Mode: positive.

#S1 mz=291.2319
<67.055, 27> C5H7+,<79.054, 29> C6H7+,<81.070, 53> C6H9+,<93.070, 69> C7H9+,<95.086, 39> C7H11+,<107.086, 51> C8H11+,<119.086, 26> C9H11+,<121.101, 49>,<133.101, 24>,<135.117, 54>,<147.117, 26>,<149.133, 45> C11H17+,<161.132, 22> C12H17+,<163.148, 27> C12H19+,<175.148, 23> C13H19+,<217.195, 22> C16H25+ loss of C3H6O2,<259.206, 22> C18H27O+ loss of CH4O,<291.232, 100> C19H31O2+ precursor
Result: Ion formula C19H31O2+; adduct and structure open. Class: Fatty Acyls. Estimated probability 1.00. tR 7.4 min.

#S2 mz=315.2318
<55.055, 9> C4H7+,<57.070, 16> C4H9+,<69.070, 81> C5H9+,<81.070, 14> C6H9+,<83.086, 23> C6H11+,<93.070, 26> C7H9+,<95.086, 19> C7H11+,<105.070, 7> C8H9+,<107.086, 26> C8H11+,<109.101, 7> C8H13+,<119.086, 7> C9H11+,<121.101, 18>,<135.117, 9>,<145.101, 10> C11H13+,<147.117, 11>,<149.133, 42> C11H17+,<191.107, 9> C12H15O2+,<315.232, 100> C21H31O2+ precursor
Result: Ion formula C21H31O2+; adduct and structure open. Estimated probability 1.00. tR 7.8 min.

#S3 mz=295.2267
<67.055, 38> C5H7+,<69.070, 25> C5H9+,<79.054, 25> C6H7+,<81.070, 51> C6H9+,<83.086, 30> C6H11+,<85.101, 24> C6H13+,<93.070, 42> C7H9+,<95.086, 38> C7H11+,<107.085, 30> C8H11+,<109.101, 26> C8H13+,<111.080, 43> C7H11O+,<113.096, 23> C7H13O+,<121.101, 26>,<133.101, 28>,<151.112, 26> C10H15O+,<165.127, 42> C11H17O+,<277.216, 91> C18H29O2+ loss of H2O,<295.227, 100> C18H31O3+ precursor
Result: Ion formula C18H31O3+; adduct and structure open. Estimated probability 1.00. tR 6.5 min.

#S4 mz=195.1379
<67.055, 52> C5H7+,<69.070, 20> C5H9+,<79.054, 40> C6H7+,<81.034, 30> C5H5O+,<81.070, 100> C6H9+,<91.054, 23> C7H7+,<93.070, 72> C7H9+,<95.086, 45> C7H11+,<97.065, 19> C6H9O+ loss of C6H10O,<107.086, 37> C8H11+ loss of C4H8O2,<121.065, 18> C8H9O+ loss of C4H10O,<121.101, 20>,<133.101, 28>,<135.117, 71>,<149.133, 36> C11H17+ loss of CH2O2,<159.117, 29> C12H15+ loss of 2 H2O,<177.128, 32> C12H17O+ loss of H2O,<195.138, 50> C12H19O2+ precursor
Result: Ion formula C12H19O2+; adduct and structure open. Estimated probability 1.00. tR 6.6 min.

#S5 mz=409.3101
<57.070, 27> C4H9+,<69.070, 100> C5H9+,<81.070, 31> C6H9+,<83.086, 41> C6H11+,<93.070, 15> C7H9+,<95.085, 31> C7H11+,<107.086, 20> C8H11+,<109.101, 27> C8H13+,<121.101, 19>,<123.117, 16>,<135.117, 19>,<173.096, 36> C12H13O+,<177.091, 15> C11H13O2+,<191.107, 28> C12H15O2+,<267.174, 92> C19H23O+,<285.184, 20> C19H25O2+,<391.298, 23>,<409.309, 55> C28H41O2+ precursor
Result: Best ion formula, uncertain: C28H41O2+. Estimated probability 0.81. tR 7.6 min.

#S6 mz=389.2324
<69.070, 42> C5H9+,<85.029, 100> C4H5O2+,<95.086, 6> C7H11+,<137.133, 8> C10H17+,<155.034, 5> C7H7O4+,<163.075, 13> C10H11O2+,<167.034, 7> C8H7O4+,<175.075, 5> C11H11O2+,<181.086, 21> C10H13O3+,<193.086, 6> C11H13O3+,<197.045, 29> C9H9O5+,<205.086, 11> C12H13O3+,<247.096, 13> C14H15O4+,<253.107, 8> C13H17O5+,<265.107, 17> C14H17O5+,<315.159, 6> C19H23O4+ loss of C4H10O,<321.170, 15> C18H25O5+ loss of C5H8,<389.232, 9> C23H33O5+ precursor
Result: Ion formula C23H33O5+; adduct and structure open. Estimated probability 0.99. tR 8.0 min.

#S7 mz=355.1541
<69.070, 8> C5H9+,<153.018, 9> C7H5O4+,<169.102, 7> C13H13+,<187.075, 13> C12H11O2+,<187.112, 20> C13H15O+,<211.075, 12> C14H11O2+,<227.070, 9> C14H11O3+,<229.086, 36> C14H13O3+,<255.065, 8> C15H11O4+,<257.081, 18> C15H13O4+ loss of C6H10O,<269.081, 11> C16H13O4+ loss of C5H10O,<271.096, 5> C16H15O4+ loss of C5H8O,<281.081, 18> C17H13O4+ loss of C4H10O,<295.133, 11> C19H19O3+ loss of C2H4O2,<299.091, 21> C17H15O5+ loss of C4H8,<313.143, 24> C19H21O4+ loss of C2H2O,<337.143, 26> C21H21O4+ loss of H2O,<355.154, 100> C21H23O5+ precursor
Result: Ion formula C21H23O5+; adduct and structure open. Estimated probability 0.99. tR 6.5 min.

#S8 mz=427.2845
<57.070, 52> C4H9+,<69.070, 100> C5H9+,<71.086, 65> C5H11+,<81.070, 26> C6H9+,<83.086, 33> C6H11+,<95.086, 33> C7H11+,<109.101, 16> C8H13+,<121.101, 38>,<123.117, 26>,<135.117, 23>,<137.132, 29> C10H17+,<217.086, 19> C13H13O3+,<229.086, 16> C14H13O3+,<261.112, 17> C15H17O4+,<271.133, 51> C17H19O3+,<273.149, 17> C17H21O3+,<285.149, 27> C18H21O3+,<427.279, 23>
Result: Best ion formula, uncertain: C27H39O4+. Estimated probability 0.78. tR 7.7 min.

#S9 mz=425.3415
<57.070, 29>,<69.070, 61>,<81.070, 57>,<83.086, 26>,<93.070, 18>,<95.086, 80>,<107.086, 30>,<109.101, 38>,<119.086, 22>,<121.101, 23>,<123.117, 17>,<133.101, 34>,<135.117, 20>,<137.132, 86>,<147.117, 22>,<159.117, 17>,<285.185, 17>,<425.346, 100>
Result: No annotation. tR 7.2 min.

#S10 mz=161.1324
<55.055, 2> C4H7+,<67.055, 8> C5H7+ loss of C7H10,<69.070, 3> C5H9+ loss of C7H8,<79.054, 12> C6H7+ loss of C6H10,<81.070, 12> C6H9+ loss of C6H8,<91.054, 28> C7H7+ loss of C5H10,<93.070, 9> C7H9+ loss of C5H8,<95.086, 6> C7H11+ loss of C5H6,<105.070, 30> C8H9+ loss of C4H8,<107.085, 2> C8H11+ loss of C4H6,<117.070, 1> C9H9+ loss of C3H8,<119.086, 29> C9H11+ loss of C3H6,<133.065, 2>,<133.101, 24>,<159.117, 2>,<161.133, 100> C12H17+ precursor
Result: Ion formula C12H17+; adduct and structure open. Estimated probability 0.99. tR 7.5 min.

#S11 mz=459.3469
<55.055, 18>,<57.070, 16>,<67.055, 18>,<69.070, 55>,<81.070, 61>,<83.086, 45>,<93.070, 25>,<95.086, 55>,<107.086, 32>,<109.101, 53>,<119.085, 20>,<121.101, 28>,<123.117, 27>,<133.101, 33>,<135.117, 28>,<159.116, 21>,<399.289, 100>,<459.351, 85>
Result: No annotation. tR 7.2 min.

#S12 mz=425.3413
<57.070, 92> C4H9+,<69.070, 90> C5H9+,<71.086, 86> C5H11+,<81.070, 63> C6H9+,<85.101, 66> C6H13+,<95.086, 67> C7H11+,<107.086, 46> C8H11+,<133.101, 46>,<145.101, 60> C11H13+,<183.117, 47> C14H15+,<185.132, 64> C14H17+,<197.132, 48> C15H17+,<199.148, 65> C15H19+,<213.164, 44> C16H21+,<239.179, 71> C18H23+,<285.185, 61> C19H25O2+,<379.336, 79> C28H43+ loss of CH2O2,<425.343, 100> C29H45O2+ precursor
Result: Ion formula C29H45O2+; adduct and structure open. Estimated probability 0.93. tR 7.8 min.

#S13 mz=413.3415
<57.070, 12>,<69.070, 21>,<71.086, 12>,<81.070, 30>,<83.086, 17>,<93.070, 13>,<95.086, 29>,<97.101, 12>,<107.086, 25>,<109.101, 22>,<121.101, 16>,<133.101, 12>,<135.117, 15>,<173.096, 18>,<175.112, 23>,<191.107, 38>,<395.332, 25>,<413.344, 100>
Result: No annotation. tR 6.7 min.

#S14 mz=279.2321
<57.070, 14> C4H9+,<67.055, 65> C5H7+,<69.070, 19> C5H9+,<71.086, 29> C5H11+,<81.070, 100> C6H9+,<83.086, 16> C6H11+,<93.070, 19> C7H9+,<95.086, 89> C7H11+,<99.080, 20> C6H11O+,<107.086, 19> C8H11+,<109.101, 44> C8H13+,<121.101, 22>,<123.117, 23>,<135.117, 22>,<137.133, 14> C10H17+,<147.117, 20>,<261.221, 18> C18H29O+ loss of H2O,<279.232, 62> C18H31O2+ precursor
Result: Ion formula C18H31O2+; adduct and structure open. Class: Fatty Acyls. Estimated probability 1.00. tR 6.9 min.

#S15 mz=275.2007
<71.086, 6> C5H11+,<81.070, 12> C6H9+,<91.054, 8> C7H7+,<93.070, 9> C7H9+,<95.086, 9> C7H11+,<105.070, 15> C8H9+,<107.086, 8> C8H11+,<119.086, 8> C9H11+,<121.065, 16> C8H9O+,<121.101, 6>,<131.086, 6> C10H11+,<133.101, 15>,<145.101, 7> C11H13+,<147.117, 11>,<163.112, 7> C11H15O+,<177.127, 11> C12H17O+ loss of C6H10O,<257.190, 11> C18H25O+ loss of H2O,<275.201, 100> C18H27O2+ precursor
Result: Ion formula C18H27O2+; adduct and structure open. Class: Fatty Acyls. Estimated probability 1.00. tR 7.0 min.

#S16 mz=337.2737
<55.055, 21> C4H7+,<57.034, 24> C3H5O+,<67.055, 53> C5H7+,<69.070, 42> C5H9+,<79.054, 13> C6H7+,<81.070, 77> C6H9+,<83.086, 32> C6H11+,<93.070, 20> C7H9+,<95.086, 80> C7H11+,<97.101, 22> C7H13+,<107.086, 15> C8H11+,<109.101, 46> C8H13+,<119.086, 11> C9H11+,<121.101, 16>,<123.117, 23>,<133.101, 13>,<263.237, 14> C18H31O+ loss of C3H6O2,<337.274, 100> C21H37O3+ precursor
Result: Ion formula C21H37O3+; adduct and structure open. Estimated probability 1.00. tR 7.4 min.

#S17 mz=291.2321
<67.055, 31> C5H7+,<69.070, 31> C5H9+,<79.054, 45> C6H7+,<81.070, 60> C6H9+,<83.086, 19> C6H11+,<93.070, 91> C7H9+,<95.086, 54> C7H11+,<107.086, 68> C8H11+,<109.101, 31> C8H13+,<119.086, 19> C9H11+,<121.101, 78>,<133.101, 22>,<135.117, 100>,<147.117, 21>,<149.133, 66> C11H17+,<161.133, 23> C12H17+,<163.148, 22> C12H19+,<291.232, 88> C19H31O2+ precursor
Result: Ion formula C19H31O2+; adduct and structure open. Class: Fatty Acyls. Estimated probability 1.00. tR 6.9 min.

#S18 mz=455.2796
<69.034, 65> C4H5O+,<69.070, 85> C5H9+,<81.070, 56> C6H9+,<93.070, 25> C7H9+,<95.086, 80> C7H11+,<109.101, 45> C8H13+,<121.101, 32>,<123.117, 41>,<137.132, 57> C10H17+,<151.112, 100> C10H15O+,<193.050, 35> C10H9O4+,<245.081, 35> C14H13O4+,<247.096, 87> C14H15O4+,<249.112, 53> C14H17O4+,<263.091, 57> C14H15O5+,<301.144, 54> C18H21O4+,<357.206, 78> C22H29O4+ loss of C6H10O,<372.230, 34> C23H32O4+•
Result: Best ion formula, uncertain: C28H39O5+. Estimated probability 0.67. tR 8.1 min.

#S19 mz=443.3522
<69.070, 26> C5H9+,<81.070, 29> C6H9+,<83.086, 19> C6H11+,<93.070, 13> C7H9+,<95.086, 27> C7H11+,<107.086, 19> C8H11+,<109.101, 26> C8H13+,<121.101, 15>,<123.117, 10>,<133.101, 17>,<135.117, 15>,<147.117, 17>,<149.132, 14> C11H17+,<157.101, 11> C12H13+,<159.117, 11> C12H15+,<175.112, 13> C12H15O+,<425.345, 11>,<443.353, 100> C29H47O3+ precursor
Result: Level 3: related to the [M+H]+ ion of Ergosterol peroxide, CC(C)C(C)C=CC(C)C1CCC2C1(C)CCC1C23C=CC2(CC(O)CCC12C)OO3, with +CH2 (+14.0157 Da). 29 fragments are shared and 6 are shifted. That gives C29H46O3 ([M+H]+). Reads as one more CH2 (methylated form or homolog). The link is tentative. tR 7.5 min.

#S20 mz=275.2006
<67.055, 16> C5H7+,<69.070, 14> C5H9+,<79.054, 13> C6H7+,<81.070, 23> C6H9+,<91.054, 15> C7H7+,<93.070, 18> C7H9+,<95.086, 27> C7H11+,<105.070, 20> C8H9+,<107.086, 19> C8H11+,<109.101, 13> C8H13+,<119.086, 23> C9H11+,<121.101, 16>,<133.101, 25>,<145.101, 14> C11H13+,<147.117, 18>,<149.133, 13> C11H17+,<257.190, 17> C18H25O+ loss of H2O,<275.201, 100> C18H27O2+ precursor
Result: Ion formula C18H27O2+; adduct and structure open. Class: Fatty Acyls. Estimated probability 1.00. tR 7.4 min.

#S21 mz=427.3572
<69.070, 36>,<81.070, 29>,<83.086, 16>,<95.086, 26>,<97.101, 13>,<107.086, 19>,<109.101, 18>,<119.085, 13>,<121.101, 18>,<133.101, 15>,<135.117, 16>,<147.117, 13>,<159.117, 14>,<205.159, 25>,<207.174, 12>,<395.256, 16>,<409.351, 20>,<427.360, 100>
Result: No confident match or formula. tR 7.2 min.

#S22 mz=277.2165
<67.055, 25> C5H7+,<69.070, 22> C5H9+,<79.054, 28> C6H7+,<81.070, 49> C6H9+,<93.070, 52> C7H9+,<95.086, 41> C7H11+,<105.070, 16> C8H9+,<107.086, 35> C8H11+,<109.101, 25> C8H13+,<119.086, 17> C9H11+,<121.101, 31>,<133.101, 18>,<135.117, 32>,<137.060, 16> C8H9O2+,<147.117, 21>,<149.133, 24> C11H17+,<161.132, 20> C12H17+,<277.216, 100> C18H29O2+ precursor
Result: Ion formula C18H29O2+; adduct and structure open. Estimated probability 1.00. tR 6.9 min.

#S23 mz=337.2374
<55.054, 14> C4H7+,<67.054, 14> C5H7+,<69.069, 18> C5H9+,<81.070, 20> C6H9+,<83.086, 18> C6H11+,<93.070, 19> C7H9+,<95.086, 24> C7H11+,<111.080, 13> C7H11O+,<133.101, 13>,<161.096, 15> C11H13O+,<221.118, 13>,<221.153, 40> C14H21O2+,<227.180, 13> C17H23+,<287.201, 25> C19H27O2+ loss of CH6O2,<305.211, 100> C19H29O3+ loss of CH4O,<309.242, 23> C19H33O3+ loss of CO,<319.227, 29> C20H31O3+ loss of H2O,<337.237, 46> C20H33O4+ precursor
Result: Ion formula C20H33O4+; adduct and structure open. Estimated probability 1.00. tR 7.4 min.

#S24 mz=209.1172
<121.065, 10> C8H9O+ loss of C4H8O2,<135.080, 7> C9H11O+ loss of C3H6O2,<147.044, 6> C9H7O2+ loss of C3H10O,<147.080, 6> C10H11O+ loss of C2H6O2,<149.096, 5> C10H13O+ loss of C2H4O2,<151.075, 12> C9H11O2+ loss of C3H6O,<153.055, 6> C8H9O3+ loss of C4H8,<162.068, 12> C10H10O2+•,<163.075, 11> C10H11O2+ loss of C2H6O,<165.055, 8> C9H9O3+ loss of C3H8,<166.062, 16> C9H10O3+•,<168.078, 31> C9H12O3+•,<177.091, 13> C11H13O2+ loss of CH4O,<178.099, 52> C11H14O2+•,<179.070, 18> C10H11O3+ loss of C2H6,<181.086, 75> C10H13O3+ loss of C2H4,<194.094, 67> C11H14O3+•,<209.117, 100> C12H17O3+ precursor
Result: Ion formula C12H17O3+; adduct and structure open. Estimated probability 1.00. tR 6.5 min.

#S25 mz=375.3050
<55.055, 3> C4H7+,<57.070, 4> C4H9+,<69.070, 25> C5H9+,<81.070, 4> C6H9+,<83.086, 5> C6H11+,<95.086, 2> C7H11+,<109.101, 3> C8H13+,<157.101, 3> C12H13+,<195.116, 2> C15H15+,<197.133, 2> C15H17+,<209.133, 3> C16H17+,<223.148, 3> C17H19+,<225.164, 5> C17H21+,<235.148, 4> C18H19+,<249.164, 19> C19H21+,<250.172, 11> C19H22+•,<334.243, 2>,<375.305, 100> C28H39+ precursor
Result: Ion formula C28H39+; adduct and structure open. Estimated probability 1.00. tR 7.9 min.

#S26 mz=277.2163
<67.055, 19> C5H7+,<71.086, 18> C5H11+,<79.054, 32> C6H7+,<81.070, 37> C6H9+,<91.054, 10> C7H7+,<93.070, 69> C7H9+,<95.086, 29> C7H11+,<99.080, 13> C6H11O+,<105.070, 13> C8H9+,<107.086, 53> C8H11+,<109.101, 10> C8H13+,<119.086, 11> C9H11+,<121.101, 49>,<133.101, 11>,<135.117, 70>,<149.132, 23> C11H17+,<179.143, 16> C12H19O+ loss of C6H10O,<277.216, 100> C18H29O2+ precursor
Result: Ion formula C18H29O2+; adduct and structure open. Estimated probability 1.00. tR 6.5 min.

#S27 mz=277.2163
<67.055, 26> C5H7+,<69.070, 18> C5H9+,<71.086, 18> C5H11+,<79.054, 42> C6H7+,<81.070, 45> C6H9+,<91.054, 18> C7H7+,<93.070, 89> C7H9+,<95.086, 31> C7H11+,<105.070, 20> C8H9+,<107.086, 49> C8H11+,<119.086, 18> C9H11+,<121.101, 31>,<135.117, 37>,<147.117, 22>,<149.132, 30> C11H17+,<161.132, 20> C12H17+,<163.148, 18> C12H19+,<277.216, 100> C18H29O2+ precursor
Result: Ion formula C18H29O2+; adduct and structure open. Estimated probability 1.00. tR 7.8 min.

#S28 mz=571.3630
<69.070, 35> C5H9+,<71.049, 22> C4H7O+,<81.070, 24> C6H9+,<83.049, 21> C5H7O+,<83.086, 11> C6H11+,<93.070, 15> C7H9+,<95.086, 49> C7H11+,<107.086, 29> C8H11+,<109.101, 27> C8H13+,<119.086, 11> C9H11+,<121.101, 14>,<123.117, 33>,<125.060, 27> C7H9O2+,<135.081, 12> C9H11O+,<135.117, 100>,<137.132, 29> C10H17+,<153.127, 43> C10H17O+,<191.107, 15> C12H15O2+
Result: Ion formula C34H51O7+; adduct and structure open. Estimated probability 1.00. tR 7.7 min.

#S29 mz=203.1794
<67.055, 5> C5H7+,<69.070, 5> C5H9+,<81.070, 15> C6H9+,<83.086, 3> C6H11+,<91.054, 5> C7H7+,<93.070, 8> C7H9+,<95.086, 36> C7H11+,<105.070, 18> C8H9+ loss of C7H14,<107.086, 19> C8H11+ loss of C7H12,<109.101, 22> C8H13+ loss of C7H10,<119.086, 19> C9H11+ loss of C6H12,<121.101, 17>,<123.117, 5>,<133.101, 25>,<147.117, 44>,<161.133, 16> C12H17+ loss of C3H6,<175.148, 6> C13H19+ loss of C2H4,<203.179, 100> C15H23+ precursor
Result: Ion formula C15H23+; adduct and structure open. Estimated probability 1.00. tR 6.5 min.

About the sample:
Source given for the study: environmental samples
Acquired on: Q Exactive
Run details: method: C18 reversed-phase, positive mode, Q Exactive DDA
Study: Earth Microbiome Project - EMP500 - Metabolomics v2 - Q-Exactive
